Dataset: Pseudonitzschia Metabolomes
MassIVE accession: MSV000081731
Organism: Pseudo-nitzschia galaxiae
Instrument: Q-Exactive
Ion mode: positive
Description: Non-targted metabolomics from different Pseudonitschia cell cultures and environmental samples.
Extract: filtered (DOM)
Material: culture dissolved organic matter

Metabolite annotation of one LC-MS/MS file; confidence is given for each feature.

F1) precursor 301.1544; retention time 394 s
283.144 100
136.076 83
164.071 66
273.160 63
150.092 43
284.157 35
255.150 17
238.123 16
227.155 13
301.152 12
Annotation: Best ion formula, uncertain: C17H21N2O3+.
Annotated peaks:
  136.076: C8H10NO+
  150.092: C9H12NO+
  164.071: C9H10NO2+
  227.155: C15H19N2+ (C2H2O3 lost)
  238.123: C16H16NO+ (CH5NO2 lost)
  255.150: C16H19N2O+ (CH2O2 lost)
  273.160: C16H21N2O2+ (CO lost)
  283.144: C17H19N2O2+ (H2O lost)
  301.152: precursor

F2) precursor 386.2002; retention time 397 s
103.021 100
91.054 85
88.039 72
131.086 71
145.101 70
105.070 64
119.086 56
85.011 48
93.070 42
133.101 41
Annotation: Best ion formula, uncertain: C19H32NO5S+.
Annotated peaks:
  85.011: C4H5S+
  88.039: C3H6NO2+
  91.054: C7H7+
  93.070: C7H9+
  103.021: C4H7OS+
  105.070: C8H9+
  119.086: C9H11+
  131.086: C10H11+
  133.101: C10H13+
  145.101: C11H13+

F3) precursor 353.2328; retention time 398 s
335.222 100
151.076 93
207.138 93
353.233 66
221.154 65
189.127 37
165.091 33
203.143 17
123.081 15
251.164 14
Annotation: The ion is C20H33O5+.
Annotated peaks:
  123.081: C8H11O+
  151.076: C9H11O2+
  165.091: C10H13O2+
  189.127: C13H17O+
  203.143: C14H19O+
  207.138: C13H19O2+
  221.154: C14H21O2+
  251.164: C15H23O3+
  335.222: C20H31O4+ (H2O lost)
  353.233: precursor

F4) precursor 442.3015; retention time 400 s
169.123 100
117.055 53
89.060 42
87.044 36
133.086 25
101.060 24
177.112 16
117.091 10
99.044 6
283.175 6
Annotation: Likely formula C20H40O9 ([M+NH4]+, ion C20H44NO9+).
Annotated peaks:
  87.044: C4H7O2+
  89.060: C4H9O2+
  99.044: C5H7O2+
  101.060: C5H9O2+
  117.055: C5H9O3+
  117.091: C6H13O2+
  133.086: C6H13O3+
  169.123: C10H17O2+
  177.112: C8H17O4+
  283.175: C12H27O7+

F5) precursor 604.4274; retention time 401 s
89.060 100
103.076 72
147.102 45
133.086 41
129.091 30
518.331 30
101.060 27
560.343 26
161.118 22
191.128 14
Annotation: Likely formula C28H58O12 ([M+NH4]+, ion C28H62NO12+). Class: Organooxygen compounds.
Annotated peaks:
  89.060: C4H9O2+
  101.060: C5H9O2+
  103.076: C5H11O2+
  129.091: C7H13O2+
  133.086: C6H13O3+
  147.102: C7H15O3+
  161.118: C8H17O3+
  191.128: C9H19O4+

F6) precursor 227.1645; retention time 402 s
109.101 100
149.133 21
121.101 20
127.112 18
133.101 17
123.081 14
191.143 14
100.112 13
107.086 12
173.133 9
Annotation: Likely formula C13H22O3 ([M+H]+, ion C13H23O3+).
Annotated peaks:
  107.086: C8H11+
  109.101: C8H13+
  121.101: C9H13+
  123.081: C8H11O+
  127.112: C8H15O+
  133.101: C10H13+ (C3H10O3 lost)
  149.133: C11H17+ (C2H6O3 lost)
  173.133: C13H17+ (3 H2O lost)
  191.143: C13H19O+ (2 H2O lost)

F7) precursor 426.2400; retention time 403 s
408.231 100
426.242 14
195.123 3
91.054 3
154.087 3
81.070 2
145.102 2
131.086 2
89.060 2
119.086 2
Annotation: Level 4: C22H36NO5P | [M+H]+.
Annotated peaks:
  408.231: C22H35NO4P+ (H2O lost)
  426.242: precursor

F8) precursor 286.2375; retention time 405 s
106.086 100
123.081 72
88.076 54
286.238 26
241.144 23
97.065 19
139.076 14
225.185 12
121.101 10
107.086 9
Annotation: The ion is C16H32NO3+.
Annotated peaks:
  88.076: C4H10NO+
  97.065: C6H9O+
  106.086: C4H12NO2+
  107.086: C8H11+
  121.101: C9H13+
  123.081: C8H11O+
  139.076: C8H11O2+
  225.185: C14H25O2+ (C2H7NO lost)
  286.238: precursor

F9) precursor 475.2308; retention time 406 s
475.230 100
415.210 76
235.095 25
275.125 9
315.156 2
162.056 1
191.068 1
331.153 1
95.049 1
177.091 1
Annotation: Likely formula C24H36O8 ([M+Na]+, ion C24H36NaO8+).
Candidates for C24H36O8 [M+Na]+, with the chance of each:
  Botcinin J, CCCCCCC(=O)C=CC(=O)OC1C(C)OC2(C)C(OC(C)=O)C(C)C(=O)OC2C1C: 6%
  Forskolin J, C=CC1(C)CC(=O)C2(O)C(C)(O1)C(OC(C)=O)C(OC(C)=O)C1C(C)(C)CCC(O)C12C: 4%
  something else: 90%
Annotated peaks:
  235.095: C11H16NaO4+
  275.125: C14H20NaO4+
  415.210: C22H32NaO6+ (C2H4O2 lost)
  475.230: precursor

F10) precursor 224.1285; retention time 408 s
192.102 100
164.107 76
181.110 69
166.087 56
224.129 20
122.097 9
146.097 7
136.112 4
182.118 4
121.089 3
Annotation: The ion is C12H18NO3+.
Annotated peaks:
  122.097: C8H12N+
  136.112: C9H14N+ (C3H4O3 lost)
  146.097: C10H12N+ (C2H6O3 lost)
  164.107: C10H14NO+ (C2H4O2 lost)
  166.087: C9H12NO2+ (C3H6O lost)
  181.110: C10H15NO2+•
  192.102: C11H14NO2+ (CH4O lost)
  224.129: precursor

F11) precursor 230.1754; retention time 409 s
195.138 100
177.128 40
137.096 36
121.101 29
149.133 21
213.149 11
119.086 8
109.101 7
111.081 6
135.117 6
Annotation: Level 3: related to the [M+NH4]+ ion of 2-((1S)-1-Hydroxypentyl)-4-methoxy-2,3-dihydropyran-6-one, CCCCC(O)C1CC(OC)=CC(=O)O1, with +CH2 -O (-1.9793 Da). Formula C12H20O3, [M+NH4]+. The formula is firmer than the structure.
Annotated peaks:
  109.101: C8H13+
  111.081: C7H11O+
  119.086: C9H11+
  121.101: C9H13+
  135.117: C10H15+ (C2H9NO3 lost)
  137.096: C9H13O+ (C3H11NO2 lost)
  149.133: C11H17+ (CH7NO3 lost)
  177.128: C12H17O+ (2 H2O + NH3 lost)
  195.138: C12H19O2+ (H2O + NH3 lost)
  213.149: C12H21O3+ (NH3 lost)

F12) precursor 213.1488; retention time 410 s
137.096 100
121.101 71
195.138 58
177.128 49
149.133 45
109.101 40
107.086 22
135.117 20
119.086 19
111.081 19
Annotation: Likely formula C12H20O3 ([M+H]+, ion C12H21O3+).
Annotated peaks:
  107.086: C8H11+
  109.101: C8H13+
  111.081: C7H11O+
  119.086: C9H11+ (C3H10O3 lost)
  121.101: C9H13+ (C3H8O3 lost)
  135.117: C10H15+ (C2H6O3 lost)
  137.096: C9H13O+ (C3H8O2 lost)
  149.133: C11H17+ (CH2O2 + H2O lost)
  177.128: C12H17O+ (2 H2O lost)
  195.138: C12H19O2+ (H2O lost)

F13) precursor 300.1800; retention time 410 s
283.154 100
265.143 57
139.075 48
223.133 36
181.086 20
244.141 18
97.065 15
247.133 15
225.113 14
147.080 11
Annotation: Likely formula C15H22O5 ([M+NH4]+, ion C15H26NO5+).
Annotated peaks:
  97.065: C6H9O+
  139.075: C8H11O2+
  147.080: C10H11O+
  181.086: C10H13O3+
  223.133: C13H19O3+ (C2H7NO2 lost)
  225.113: C12H17O4+ (C3H9NO lost)
  247.133: C15H19O3+ (2 H2O + NH3 lost)
  265.143: C15H21O4+ (H2O + NH3 lost)
  283.154: C15H23O5+ (NH3 lost)

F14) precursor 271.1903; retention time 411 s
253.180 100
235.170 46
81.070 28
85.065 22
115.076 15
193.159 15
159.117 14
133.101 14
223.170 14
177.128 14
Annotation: Likely formula C15H26O4 ([M+H]+, ion C15H27O4+).
Annotated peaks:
  81.070: C6H9+
  85.065: C5H9O+
  115.076: C6H11O2+
  133.101: C10H13+
  159.117: C12H15+
  177.128: C12H17O+ (C3H10O3 lost)
  193.159: C13H21O+ (C2H6O3 lost)
  223.170: C14H23O2+ (CH4O2 lost)
  235.170: C15H23O2+ (2 H2O lost)
  253.180: C15H25O3+ (H2O lost)

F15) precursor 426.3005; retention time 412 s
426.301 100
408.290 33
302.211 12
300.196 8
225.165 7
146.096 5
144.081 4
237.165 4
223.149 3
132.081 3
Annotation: The ion is C27H40NO3+.
Annotated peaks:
  132.081: C9H10N+
  144.081: C10H10N+
  146.096: C10H12N+
  223.149: C17H19+
  225.165: C17H21+
  300.196: C19H26NO2+
  302.211: C19H28NO2+
  408.290: C27H38NO2+ (H2O lost)
  426.301: precursor

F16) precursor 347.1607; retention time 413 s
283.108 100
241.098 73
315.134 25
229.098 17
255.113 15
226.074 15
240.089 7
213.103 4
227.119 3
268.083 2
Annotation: Likely formula C18H22N2O5 ([M+H]+, ion C18H23N2O5+).
Annotated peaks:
  226.074: C13H10N2O2+•
  229.098: C13H13N2O2+
  241.098: C14H13N2O2+
  255.113: C15H15N2O2+ (C3H8O3 lost)
  283.108: C16H15N2O3+ (C2H8O2 lost)
  315.134: C17H19N2O4+ (CH4O lost)

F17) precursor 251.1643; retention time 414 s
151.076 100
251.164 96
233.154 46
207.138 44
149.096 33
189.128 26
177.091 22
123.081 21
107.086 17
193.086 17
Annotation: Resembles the [M+H-H2O]+ spectrum of 5-hydroxyculmorin (CC1(C)C(O)CCC2(C)C3C(O)CC2(C)C(O)C31, m/z 237.1849); the precursor differs by +O -H2. That gives C15H23O3+. The scaffold is a hypothesis.
Annotated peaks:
  107.086: C8H11+
  123.081: C8H11O+
  149.096: C10H13O+
  151.076: C9H11O2+
  177.091: C11H13O2+ (C4H10O lost)
  189.128: C13H17O+ (C2H6O2 lost)
  207.138: C13H19O2+ (C2H4O lost)
  233.154: C15H21O2+ (H2O lost)
  251.164: precursor

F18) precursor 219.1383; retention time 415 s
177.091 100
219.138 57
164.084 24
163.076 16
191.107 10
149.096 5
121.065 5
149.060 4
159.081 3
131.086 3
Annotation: The ion is C14H19O2+.
Annotated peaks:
  121.065: C8H9O+ (C6H10O lost)
  149.060: C9H9O2+ (C5H10 lost)
  149.096: C10H13O+ (C4H6O lost)
  163.076: C10H11O2+ (C4H8 lost)
  164.084: C10H12O2+•
  177.091: C11H13O2+ (C3H6 lost)
  191.107: C12H15O2+ (C2H4 lost)
  219.138: precursor

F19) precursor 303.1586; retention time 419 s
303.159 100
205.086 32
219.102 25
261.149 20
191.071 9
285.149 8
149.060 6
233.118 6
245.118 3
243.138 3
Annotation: Best ion formula, uncertain: C18H23O4+.
Annotated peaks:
  149.060: C9H9O2+
  191.071: C11H11O3+
  205.086: C12H13O3+ (C6H10O lost)
  219.102: C13H15O3+ (C5H8O lost)
  233.118: C14H17O3+ (C4H6O lost)
  243.138: C16H19O2+ (C2H4O2 lost)
  245.118: C15H17O3+ (C3H6O lost)
  261.149: C16H21O3+ (C2H2O lost)
  285.149: C18H21O3+ (H2O lost)
  303.159: precursor

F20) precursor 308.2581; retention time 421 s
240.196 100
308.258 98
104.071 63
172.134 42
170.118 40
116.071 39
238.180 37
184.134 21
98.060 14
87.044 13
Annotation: The ion is C19H34NO2+.
Annotated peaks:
  87.044: C4H7O2+
  98.060: C5H8NO+
  104.071: C4H10NO2+
  116.071: C5H10NO2+
  170.118: C9H16NO2+
  172.134: C9H18NO2+
  184.134: C10H18NO2+
  238.180: C14H24NO2+ (C5H10 lost)
  240.196: C14H26NO2+ (C5H8 lost)
  308.258: precursor

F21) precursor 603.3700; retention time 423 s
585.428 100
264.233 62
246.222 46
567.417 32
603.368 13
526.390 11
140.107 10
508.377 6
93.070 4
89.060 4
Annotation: No confident match or formula.

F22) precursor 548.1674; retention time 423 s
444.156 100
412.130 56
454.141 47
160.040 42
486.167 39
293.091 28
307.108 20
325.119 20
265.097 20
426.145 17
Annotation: No annotation.

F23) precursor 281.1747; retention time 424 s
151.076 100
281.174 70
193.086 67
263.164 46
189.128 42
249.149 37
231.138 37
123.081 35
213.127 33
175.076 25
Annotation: The ion is C16H25O4+.
Annotated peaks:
  123.081: C8H11O+
  151.076: C9H11O2+
  189.128: C13H17O+ (C3H8O3 lost)
  193.086: C11H13O3+ (C5H12O lost)
  213.127: C15H17O+ (CH8O3 lost)
  231.138: C15H19O2+ (CH6O2 lost)
  249.149: C15H21O3+ (CH4O lost)
  263.164: C16H23O3+ (H2O lost)
  281.174: precursor

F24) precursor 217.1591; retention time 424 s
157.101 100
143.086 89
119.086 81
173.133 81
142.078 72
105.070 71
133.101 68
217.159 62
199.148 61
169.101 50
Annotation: The ion is C15H21O+.
Annotated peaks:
  105.070: C8H9+
  119.086: C9H11+ (C6H10O lost)
  133.101: C10H13+ (C5H8O lost)
  142.078: C11H10+•
  143.086: C11H11+ (C4H10O lost)
  157.101: C12H13+ (C3H8O lost)
  169.101: C13H13+ (C2H8O lost)
  173.133: C13H17+ (C2H4O lost)
  199.148: C15H19+ (H2O lost)
  217.159: precursor

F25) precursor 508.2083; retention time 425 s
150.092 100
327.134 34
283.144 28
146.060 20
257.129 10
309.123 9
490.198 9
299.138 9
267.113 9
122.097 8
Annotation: Likely formula C27H29N3O7 ([M+H]+, ion C27H30N3O7+). Class: Tetrapyrroles and derivatives.
Annotated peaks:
  122.097: C8H12N+
  146.060: C9H8NO+
  150.092: C9H12NO+
  257.129: C15H17N2O2+
  267.113: C16H15N2O2+
  283.144: C17H19N2O2+
  299.138: C17H19N2O3+
  309.123: C18H17N2O3+
  327.134: C18H19N2O4+
  490.198: C27H28N3O6+ (H2O lost)

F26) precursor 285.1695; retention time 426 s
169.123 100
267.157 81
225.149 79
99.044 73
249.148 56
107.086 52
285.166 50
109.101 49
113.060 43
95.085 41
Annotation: Likely formula C15H24O5 ([M+H]+, ion C15H25O5+).
Candidates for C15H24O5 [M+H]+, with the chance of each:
  Dihydroartemisinin, CC1CCC2C(C)C(O)OC3OC4(C)CCC1C32OO4: 27%
  CC1CCC2C(C)C(O)OC3OCC4(C)CC1C32OO4: 16%
  CC1CCC2C(C)CCC3C(C)C(=O)OC(O1)C23OO: 14%
  CC1CCC2C(CO)COC3OC4(C)CCC1C32OO4: 8%
  CC1COC2OC3(C)CCC4C(C)C(O)CC1C24OO3: 5%
  something else: 30%
Annotated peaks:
  95.085: C7H11+
  99.044: C5H7O2+
  107.086: C8H11+
  109.101: C8H13+
  113.060: C6H9O2+
  169.123: C10H17O2+
  225.149: C13H21O3+ (C2H4O2 lost)

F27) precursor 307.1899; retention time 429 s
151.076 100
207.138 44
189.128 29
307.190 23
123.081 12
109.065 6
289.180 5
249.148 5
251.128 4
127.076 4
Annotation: The ion is C18H27O4+.
Annotated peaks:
  109.065: C7H9O+
  123.081: C8H11O+
  151.076: C9H11O2+
  189.128: C13H17O+
  207.138: C13H19O2+
  249.148: C15H21O3+ (C3H6O lost)
  289.180: C18H25O3+ (H2O lost)
  307.190: precursor

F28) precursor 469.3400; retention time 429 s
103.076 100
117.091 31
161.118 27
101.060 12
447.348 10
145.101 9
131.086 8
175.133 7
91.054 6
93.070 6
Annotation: Likely formula C23H48O9 ([M+H]+, ion C23H49O9+).
Candidates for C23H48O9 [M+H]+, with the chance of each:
  CCOCC(O)COC(C)COC(C)COC(C)COC(C)COC(C)COC(C)CO: 10%
  CC(O)COC(C)COC(C)COC(C)COC(C)COC(C)COC(C)COCCO (in silico): 9%
  CC(CO)OCC(C)OCC(C)OCC(C)OCC(C)OCC(C)OCC(C)OCCO (in silico): 7%
  something else: 74%
Annotated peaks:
  91.054: C7H7+
  93.070: C7H9+
  101.060: C5H9O2+
  103.076: C5H11O2+
  117.091: C6H13O2+
  131.086: C10H11+
  145.101: C11H13+
  161.118: C8H17O3+
  175.133: C9H19O3+

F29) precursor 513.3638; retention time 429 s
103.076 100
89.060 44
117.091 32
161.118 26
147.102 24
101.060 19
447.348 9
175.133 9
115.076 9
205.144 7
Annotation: Likely formula C25H52O10 ([M+H]+, ion C25H53O10+).
Annotated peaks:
  89.060: C4H9O2+
  101.060: C5H9O2+
  103.076: C5H11O2+
  115.076: C6H11O2+
  117.091: C6H13O2+
  147.102: C7H15O3+
  161.118: C8H17O3+
  175.133: C9H19O3+
  205.144: C10H21O4+

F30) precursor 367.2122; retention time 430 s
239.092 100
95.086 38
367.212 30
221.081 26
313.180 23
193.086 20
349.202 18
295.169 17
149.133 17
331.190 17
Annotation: Best ion formula, uncertain: C20H31O6+.
Annotated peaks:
  95.086: C7H11+
  149.133: C11H17+
  193.086: C11H13O3+
  221.081: C12H13O4+
  239.092: C12H15O5+
  295.169: C20H23O2+ (H8O4 lost)
  313.180: C20H25O3+ (3 H2O lost)
  331.190: C20H27O4+ (2 H2O lost)
  349.202: C20H29O5+ (H2O lost)
  367.212: precursor
